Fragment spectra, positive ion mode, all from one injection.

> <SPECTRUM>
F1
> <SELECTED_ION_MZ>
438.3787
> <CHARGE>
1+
57.0705 (int. 16) (C4H9+)
71.0862 (int. 7) (C5H11+)
74.0970 (int. 100)
75.1004 (int. 6)
81.0704 (int. 6) (C6H9+)
83.0861 (int. 4)
85.1018 (int. 5) (C6H13+)
89.0601 (int. 96)
90.0635 (int. 4)
123.1169 (int. 4) (C9H15+)
133.0860 (int. 50)
141.1270 (int. 3)
155.0701 (int. 4)
177.1119 (int. 5)
239.1486 (int. 19) (C10H23O6+)
240.1520 (int. 4)
303.3242 (int. 5)
365.2858 (int. 6)
-> The ion is C23H52NO6+. Class: Organooxygen compounds. RT 633 s.

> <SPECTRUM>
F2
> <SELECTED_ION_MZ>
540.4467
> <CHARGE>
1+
57.0705 (int. 14) (C4H9+)
69.0704 (int. 3)
71.0860 (int. 6) (C5H11+)
73.0287 (int. 3)
74.0970 (int. 95)
75.1001 (int. 4)
87.0442 (int. 3)
89.0601 (int. 100)
90.0631 (int. 6)
95.0856 (int. 5) (C7H11+)
107.0858 (int. 3)
133.0860 (int. 61)
134.0888 (int. 4)
149.0956 (int. 4)
177.1118 (int. 14)
303.3234 (int. 7)
327.1996 (int. 8)
540.4418 (int. 7) (C28H62NO8+ (precursor))
-> The ion is C28H62NO8+. Class: Organooxygen compounds. RT 637 s.

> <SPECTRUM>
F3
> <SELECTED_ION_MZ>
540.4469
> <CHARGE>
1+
57.0706 (int. 15) (C4H9+)
60.0451 (int. 7)
69.0704 (int. 5) (C5H9+)
71.0861 (int. 9) (C5H11+)
74.0970 (int. 56)
81.0705 (int. 6) (C6H9+)
85.1017 (int. 7) (C6H13+)
89.0602 (int. 100)
95.0858 (int. 5) (C7H11+)
133.0860 (int. 44)
149.0961 (int. 11)
177.1123 (int. 11)
184.1332 (int. 7) (C10H18NO2+)
250.2534 (int. 9) (C17H32N+)
252.2682 (int. 6) (C17H34N+)
264.2671 (int. 5)
270.2785 (int. 7)
327.2004 (int. 5)
-> The ion is C28H62NO8+. Class: Organooxygen compounds. RT 611 s.

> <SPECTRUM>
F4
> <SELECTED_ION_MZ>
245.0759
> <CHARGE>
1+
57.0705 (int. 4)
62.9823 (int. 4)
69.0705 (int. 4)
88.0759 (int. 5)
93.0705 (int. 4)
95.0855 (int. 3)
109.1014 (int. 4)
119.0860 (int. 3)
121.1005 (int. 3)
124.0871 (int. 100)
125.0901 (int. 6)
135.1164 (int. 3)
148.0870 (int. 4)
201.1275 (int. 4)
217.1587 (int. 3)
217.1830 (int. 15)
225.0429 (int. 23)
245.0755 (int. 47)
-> No annotation. RT 617 s.

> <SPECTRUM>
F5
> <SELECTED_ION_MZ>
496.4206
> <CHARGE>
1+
57.0705 (int. 17) (C4H9+)
71.0861 (int. 5) (C5H11+)
74.0970 (int. 79)
87.0442 (int. 5) (C4H7O2+)
89.0601 (int. 100)
90.0634 (int. 7)
90.9770 (int. 12)
95.0857 (int. 5) (C7H11+)
102.0916 (int. 5)
123.1170 (int. 8) (C9H15+)
133.0859 (int. 46)
158.9644 (int. 8)
177.1116 (int. 13)
226.9520 (int. 5)
283.1745 (int. 12)
283.2628 (int. 6)
340.3207 (int. 12)
441.2166 (int. 10)
-> The ion is C26H58NO7+. RT 623 s.

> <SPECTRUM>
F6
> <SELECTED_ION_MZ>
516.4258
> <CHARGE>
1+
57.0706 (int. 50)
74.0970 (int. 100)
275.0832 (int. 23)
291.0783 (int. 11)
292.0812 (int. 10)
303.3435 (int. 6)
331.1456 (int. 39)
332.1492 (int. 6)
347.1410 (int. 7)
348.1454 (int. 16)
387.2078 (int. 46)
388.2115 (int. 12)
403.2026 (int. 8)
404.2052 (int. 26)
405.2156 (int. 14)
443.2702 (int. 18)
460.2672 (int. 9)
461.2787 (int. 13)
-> Unassigned. RT 635 s.

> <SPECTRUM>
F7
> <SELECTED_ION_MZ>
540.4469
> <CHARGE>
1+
57.0706 (int. 16) (C4H9+)
60.0449 (int. 6)
67.0546 (int. 5) (C5H7+)
69.0703 (int. 6) (C5H9+)
74.0970 (int. 100)
75.1002 (int. 6)
81.0702 (int. 6) (C6H9+)
89.0602 (int. 100)
90.0632 (int. 5)
95.0856 (int. 5) (C7H11+)
109.1012 (int. 6) (C8H13+)
133.0859 (int. 55)
149.0959 (int. 12)
177.1122 (int. 13)
184.1328 (int. 7) (C10H18NO2+)
250.2514 (int. 5)
327.2011 (int. 8) (C14H31O8+)
540.4481 (int. 5) (C28H62NO8+ (precursor))
-> The ion is C28H62NO8+. Class: Organooxygen compounds. RT 624 s.

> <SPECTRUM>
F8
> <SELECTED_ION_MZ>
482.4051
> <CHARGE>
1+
57.0706 (int. 13) (C4H9+)
69.0706 (int. 5) (C5H9+)
71.0861 (int. 5) (C5H11+)
74.0970 (int. 71)
81.0704 (int. 5) (C6H9+)
89.0602 (int. 100)
90.0634 (int. 5)
93.0703 (int. 4) (C7H9+)
95.0859 (int. 9) (C7H11+)
107.0858 (int. 5) (C8H11+)
109.1016 (int. 4) (C8H13+)
133.0859 (int. 50)
134.0898 (int. 5)
135.1168 (int. 4) (C10H15+)
177.1122 (int. 12)
185.1145 (int. 4)
240.2314 (int. 15)
283.1756 (int. 14) (C12H27O7+)
-> The ion is C25H56NO7+. Class: Organooxygen compounds. RT 609 s.

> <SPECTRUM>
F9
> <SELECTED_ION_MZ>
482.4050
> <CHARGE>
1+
57.0705 (int. 15) (C4H9+)
69.0703 (int. 5) (C5H9+)
71.0496 (int. 3)
71.0860 (int. 3)
74.0970 (int. 83)
75.1003 (int. 3)
81.0702 (int. 5) (C6H9+)
83.0859 (int. 3)
87.0440 (int. 3)
89.0602 (int. 100)
90.0633 (int. 5)
95.0858 (int. 4) (C7H11+)
107.0854 (int. 3)
133.0859 (int. 46)
134.0893 (int. 4)
177.1120 (int. 10)
240.2329 (int. 7) (C15H30NO+)
283.1751 (int. 11) (C12H27O7+)
-> The ion is C25H56NO7+. Class: Organooxygen compounds. RT 615 s.

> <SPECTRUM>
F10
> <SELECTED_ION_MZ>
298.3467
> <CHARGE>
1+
57.0706 (int. 5) (C4H9+)
71.0861 (int. 2) (C5H11+)
72.0813 (int. 1) (C4H10N+)
74.0970 (int. 16) (C4H12N+)
85.1016 (int. 1) (C6H13+)
95.0860 (int. 2)
109.1012 (int. 1)
131.0855 (int. 1)
133.1008 (int. 2)
145.1011 (int. 2)
155.0853 (int. 1)
159.1169 (int. 1)
187.1116 (int. 1)
197.1323 (int. 1)
211.1480 (int. 1)
217.2594 (int. 3)
253.1942 (int. 3)
298.3465 (int. 100) (C20H44N+ (precursor))
-> The ion is C20H44N+. Class: Organonitrogen compounds. RT 619 s.

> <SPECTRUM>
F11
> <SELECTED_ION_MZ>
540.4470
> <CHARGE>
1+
57.0706 (int. 18) (C4H9+)
69.0703 (int. 4) (C5H9+)
71.0860 (int. 6) (C5H11+)
74.0970 (int. 100)
75.1002 (int. 5)
81.0705 (int. 5) (C6H9+)
87.0444 (int. 4) (C4H7O2+)
89.0602 (int. 87)
90.0635 (int. 3)
109.1015 (int. 4) (C8H13+)
112.0759 (int. 14)
133.0860 (int. 48)
149.0957 (int. 6)
177.1122 (int. 9)
184.1327 (int. 4)
216.9573 (int. 15)
303.3230 (int. 3)
327.2006 (int. 5)
-> The ion is C28H62NO8+. Class: Organooxygen compounds. RT 631 s.

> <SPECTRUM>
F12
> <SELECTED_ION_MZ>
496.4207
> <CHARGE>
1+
57.0705 (int. 16) (C4H9+)
69.0702 (int. 3)
71.0858 (int. 3)
74.0970 (int. 100)
75.1001 (int. 4)
81.0702 (int. 4)
87.0442 (int. 3)
89.0602 (int. 74)
90.0630 (int. 4)
93.0701 (int. 3)
133.0860 (int. 36)
134.0889 (int. 3)
177.1119 (int. 9)
283.1749 (int. 9) (C12H27O7+)
385.1923 (int. 10)
386.1941 (int. 3)
441.2556 (int. 16)
442.2575 (int. 5)
-> The ion is C26H58NO7+. RT 631 s.

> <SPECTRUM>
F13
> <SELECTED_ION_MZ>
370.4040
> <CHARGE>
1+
57.0705 (int. 20) (C4H9+)
58.0658 (int. 61) (C3H8N+)
62.9824 (int. 6)
69.0702 (int. 7) (C5H9+)
71.0862 (int. 11) (C5H11+)
74.0969 (int. 42) (C4H12N+)
85.1016 (int. 6) (C6H13+)
86.0968 (int. 5) (C5H12N+)
90.9766 (int. 6)
95.0857 (int. 4) (C7H11+)
100.1122 (int. 6) (C6H14N+)
133.1013 (int. 5)
282.3153 (int. 100) (C19H40N+ loss of C5H12O)
283.3186 (int. 26)
284.3275 (int. 10)
300.3259 (int. 63) (C19H42NO+ loss of C5H10)
301.3279 (int. 13)
370.4034 (int. 44) (C24H52NO+ (precursor))
-> The ion is C24H52NO+. Class: Organonitrogen compounds. RT 625 s.

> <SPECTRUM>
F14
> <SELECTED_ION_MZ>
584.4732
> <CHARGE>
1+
57.0706 (int. 18) (C4H9+)
60.0450 (int. 7)
71.0862 (int. 14) (C5H11+)
74.0970 (int. 48)
81.0703 (int. 8) (C6H9+)
85.1015 (int. 8) (C6H13+)
87.0446 (int. 6) (C4H7O2+)
89.0602 (int. 100) (C4H9O2+)
90.0635 (int. 6)
95.0860 (int. 11) (C7H11+)
107.0861 (int. 6) (C8H11+)
109.1016 (int. 7) (C8H13+)
133.0860 (int. 44)
135.1170 (int. 6) (C10H15+)
163.1476 (int. 5) (C12H19+)
177.1121 (int. 9) (C8H17O4+)
184.1333 (int. 10) (C10H18NO2+)
508.4487 (int. 8)
-> The ion is C30H66NO9+. Class: Organooxygen compounds. RT 609 s.

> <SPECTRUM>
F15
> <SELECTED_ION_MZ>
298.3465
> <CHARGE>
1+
57.0704 (int. 5) (C4H9+)
71.0860 (int. 3) (C5H11+)
74.0970 (int. 21) (C4H12N+)
81.0705 (int. 1)
85.1018 (int. 1) (C6H13+)
109.1012 (int. 1)
133.1010 (int. 2)
145.1011 (int. 2)
155.0861 (int. 2)
181.2304 (int. 1)
211.1482 (int. 2)
217.1100 (int. 7)
253.1952 (int. 4)
298.3467 (int. 100) (C20H44N+ (precursor))
-> The ion is C20H44N+. Class: Organonitrogen compounds. RT 638 s.

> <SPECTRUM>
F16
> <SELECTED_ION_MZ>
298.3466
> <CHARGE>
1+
57.0706 (int. 5) (C4H9+)
69.0702 (int. 1) (C5H9+)
71.0862 (int. 3) (C5H11+)
72.0814 (int. 1) (C4H10N+)
74.0970 (int. 17) (C4H12N+)
81.0701 (int. 1)
85.1013 (int. 1) (C6H13+)
109.1017 (int. 1)
133.1011 (int. 1)
145.1008 (int. 2)
147.1163 (int. 1)
155.0856 (int. 1)
159.1167 (int. 2)
187.1116 (int. 2)
211.1478 (int. 2)
217.2591 (int. 4)
253.1948 (int. 4)
298.3465 (int. 100) (C20H44N+ (precursor))
-> The ion is C20H44N+. Class: Organonitrogen compounds. RT 625 s.

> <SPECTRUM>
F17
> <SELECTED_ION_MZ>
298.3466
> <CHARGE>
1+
57.0706 (int. 4) (C4H9+)
71.0861 (int. 2) (C5H11+)
72.0814 (int. 1) (C4H10N+)
74.0970 (int. 17) (C4H12N+)
85.1015 (int. 1) (C6H13+)
95.0858 (int. 1)
109.1013 (int. 1)
131.0856 (int. 1)
133.1011 (int. 2)
145.1012 (int. 3)
155.0856 (int. 1)
159.1167 (int. 1)
173.1322 (int. 1)
187.1117 (int. 1)
197.1321 (int. 1)
211.1478 (int. 1)
253.1948 (int. 3)
298.3465 (int. 100) (C20H44N+ (precursor))
-> The ion is C20H44N+. Class: Organonitrogen compounds. RT 613 s.

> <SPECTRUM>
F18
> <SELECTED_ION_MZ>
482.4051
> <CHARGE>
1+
57.0705 (int. 11) (C4H9+)
71.0861 (int. 4) (C5H11+)
74.0970 (int. 68)
75.1005 (int. 3)
83.0861 (int. 2)
87.0447 (int. 3)
89.0601 (int. 100)
90.0637 (int. 4)
95.0860 (int. 2)
107.0708 (int. 2)
130.0870 (int. 2)
133.0860 (int. 48)
134.0893 (int. 5)
177.1118 (int. 10)
195.1216 (int. 2)
239.1483 (int. 2)
283.1743 (int. 11)
303.3193 (int. 3)
-> The ion is C25H56NO7+. Class: Organooxygen compounds. RT 634 s.

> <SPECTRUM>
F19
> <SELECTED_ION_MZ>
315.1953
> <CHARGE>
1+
74.0970 (int. 12)
95.0857 (int. 9) (C7H11+)
107.0857 (int. 8) (C8H11+)
121.1013 (int. 8)
147.0803 (int. 28)
147.1167 (int. 9) (C11H15+)
149.0961 (int. 14)
161.0961 (int. 32) (C11H13O+)
163.1122 (int. 9) (C11H15O+)
171.0802 (int. 8) (C12H11O+)
187.1116 (int. 49) (C13H15O+)
188.1145 (int. 8)
213.1274 (int. 9) (C15H17O+)
227.1426 (int. 9) (C16H19O+ loss of C4H8O2)
253.1950 (int. 8) (C19H25+ loss of CH2O3)
269.1901 (int. 21) (C19H25O+ loss of CH2O2)
271.2054 (int. 10) (C19H27O+ loss of CO2)
315.1952 (int. 100) (C20H27O3+ (precursor))
-> The ion is C20H27O3+. RT 617 s.
Candidates for C20H26O3 [M+H]+, with the chance of each: 6% 12-Oxograndiflorenic acid, C=C1CC23CCC4C(C)(C(=O)O)CCCC4(C)C2=CC(=O)C1C3 | 5% CC(C)c1ccc2c(c1)C(=O)CC1C(C)(C(=O)O)CCCC21C | 5% C=CC1(C)C=C2CCC3C(C)(C(=O)O)CCCC3(C)C2=CC1=O (in silico) | 84% other

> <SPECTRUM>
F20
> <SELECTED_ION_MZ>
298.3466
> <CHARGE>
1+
57.0707 (int. 4) (C4H9+)
69.0705 (int. 1) (C5H9+)
71.0860 (int. 2) (C5H11+)
74.0970 (int. 16) (C4H12N+)
81.0705 (int. 1)
109.1015 (int. 2)
131.0858 (int. 1)
133.1011 (int. 2)
145.1012 (int. 4)
147.1169 (int. 1)
197.1311 (int. 1)
199.1482 (int. 1)
211.1476 (int. 2)
217.1879 (int. 6)
253.1954 (int. 3)
254.2007 (int. 1)
255.2101 (int. 1)
298.3466 (int. 100) (C20H44N+ (precursor))
-> The ion is C20H44N+. Class: Organonitrogen compounds. RT 631 s.

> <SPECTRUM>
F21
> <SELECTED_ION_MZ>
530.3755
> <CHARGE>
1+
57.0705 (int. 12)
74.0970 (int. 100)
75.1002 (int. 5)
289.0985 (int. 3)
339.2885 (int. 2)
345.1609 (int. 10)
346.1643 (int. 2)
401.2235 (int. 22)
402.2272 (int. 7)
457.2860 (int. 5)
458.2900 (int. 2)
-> No confident match or formula. RT 629 s.

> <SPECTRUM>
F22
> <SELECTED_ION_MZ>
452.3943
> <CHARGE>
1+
57.0705 (int. 22) (C4H9+)
69.0707 (int. 4) (C5H9+)
71.0861 (int. 20) (C5H11+)
73.0653 (int. 3)
74.0970 (int. 35)
81.0703 (int. 4)
83.0860 (int. 3)
85.1016 (int. 10) (C6H13+)
89.0602 (int. 100)
90.0634 (int. 5)
95.0860 (int. 3)
97.1015 (int. 3)
107.0859 (int. 3)
121.1014 (int. 3)
133.0859 (int. 42)
151.0970 (int. 4)
177.1125 (int. 5)
239.1486 (int. 13) (C10H23O6+)
-> The ion is C24H54NO6+. Class: Organooxygen compounds. RT 613 s.

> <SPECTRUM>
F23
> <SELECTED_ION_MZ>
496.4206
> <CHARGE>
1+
57.0706 (int. 14) (C4H9+)
71.0859 (int. 5) (C5H11+)
73.0290 (int. 3)
74.0970 (int. 88)
75.1002 (int. 2)
81.0700 (int. 4) (C6H9+)
83.0860 (int. 4)
87.0445 (int. 3)
89.0602 (int. 100)
90.0633 (int. 6)
130.0860 (int. 2)
133.0859 (int. 46)
134.0892 (int. 3)
177.1123 (int. 11)
217.2727 (int. 14)
239.1475 (int. 3)
283.1747 (int. 11)
303.3296 (int. 3)
-> The ion is C26H58NO7+. Class: Organooxygen compounds. RT 636 s.

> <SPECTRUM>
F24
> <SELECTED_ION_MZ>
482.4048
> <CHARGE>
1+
55.0550 (int. 2)
57.0705 (int. 13) (C4H9+)
69.0704 (int. 3)
71.0859 (int. 4)
74.0970 (int. 92)
75.1002 (int. 3)
81.0702 (int. 2)
83.0856 (int. 2)
85.1016 (int. 3)
87.0444 (int. 2)
89.0601 (int. 100)
90.0632 (int. 5)
123.1174 (int. 2)
133.0859 (int. 49)
134.0886 (int. 2)
177.1120 (int. 12)
195.1213 (int. 2)
283.1750 (int. 11) (C12H27O7+)
-> The ion is C25H56NO7+. Class: Organooxygen compounds. RT 628 s.

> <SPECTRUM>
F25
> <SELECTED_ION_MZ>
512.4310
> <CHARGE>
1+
57.0705 (int. 10) (C4H9+)
71.0860 (int. 1)
74.0970 (int. 100) (C4H12N+)
75.1002 (int. 4)
89.0601 (int. 15)
133.0859 (int. 8)
177.1127 (int. 2)
327.2029 (int. 1)
-> Ion formula probably C30H58NO5+. This ion alone may not settle the call. RT 629 s.

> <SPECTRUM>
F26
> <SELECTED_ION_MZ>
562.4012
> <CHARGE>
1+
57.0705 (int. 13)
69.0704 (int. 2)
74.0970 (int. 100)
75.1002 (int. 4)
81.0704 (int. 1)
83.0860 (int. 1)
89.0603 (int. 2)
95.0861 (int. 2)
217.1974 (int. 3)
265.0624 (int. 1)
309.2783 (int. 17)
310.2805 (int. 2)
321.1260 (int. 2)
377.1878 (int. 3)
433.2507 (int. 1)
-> No confident match or formula. RT 627 s.

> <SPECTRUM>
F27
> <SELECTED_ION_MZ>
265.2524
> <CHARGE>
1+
55.0549 (int. 49) (C4H7+)
57.0705 (int. 37) (C4H9+)
62.9824 (int. 37)
67.0549 (int. 45) (C5H7+)
69.0705 (int. 100) (C5H9+)
81.0704 (int. 69) (C6H9+)
83.0860 (int. 99) (C6H11+)
90.9770 (int. 23)
93.0704 (int. 28) (C7H9+)
95.0859 (int. 83) (C7H11+)
97.1016 (int. 73) (C7H13+)
109.1014 (int. 39) (C8H13+)
111.1171 (int. 28) (C8H15+)
121.1013 (int. 35)
129.9875 (int. 62)
135.1168 (int. 41) (C10H15+)
149.1324 (int. 24) (C11H17+)
265.2520 (int. 58) (C18H33O+ (precursor))
-> The ion is C18H33O+. Class: Fatty Acyls. RT 614 s.

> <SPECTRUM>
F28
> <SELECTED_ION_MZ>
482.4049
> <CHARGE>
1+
57.0706 (int. 11) (C4H9+)
69.0705 (int. 4)
71.0861 (int. 4)
74.0969 (int. 77)
75.1004 (int. 4)
81.0703 (int. 4) (C6H9+)
83.0860 (int. 3)
87.0446 (int. 2)
89.0601 (int. 100)
90.0636 (int. 5)
95.0861 (int. 5) (C7H11+)
107.0857 (int. 3)
133.0859 (int. 46)
134.0895 (int. 3)
177.1121 (int. 10)
185.1156 (int. 5)
239.1483 (int. 3)
283.1757 (int. 14) (C12H27O7+)
-> The ion is C25H56NO7+. Class: Organooxygen compounds. RT 621 s.

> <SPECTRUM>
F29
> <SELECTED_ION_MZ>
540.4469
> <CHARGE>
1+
57.0705 (int. 17) (C4H9+)
60.0450 (int. 9)
69.0703 (int. 6) (C5H9+)
74.0970 (int. 100)
81.0702 (int. 8) (C6H9+)
83.0858 (int. 6) (C6H11+)
89.0602 (int. 94)
95.0858 (int. 9) (C7H11+)
109.1013 (int. 7) (C8H13+)
133.0859 (int. 49)
149.0960 (int. 17)
177.1120 (int. 11)
184.1328 (int. 11) (C10H18NO2+)
218.0542 (int. 7)
250.2523 (int. 11)
252.2690 (int. 7) (C17H34N+)
264.2679 (int. 6)
270.2785 (int. 6)
-> The ion is C28H62NO8+. Class: Organooxygen compounds. RT 617 s.

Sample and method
Source given for the study: environmental samples
Acquired on: Q Exactive HF
Preparation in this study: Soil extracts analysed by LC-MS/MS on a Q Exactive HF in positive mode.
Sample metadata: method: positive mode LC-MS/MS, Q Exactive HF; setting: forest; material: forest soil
Data set: Tuebingen Forest Soil Meta-Metabolome
Repository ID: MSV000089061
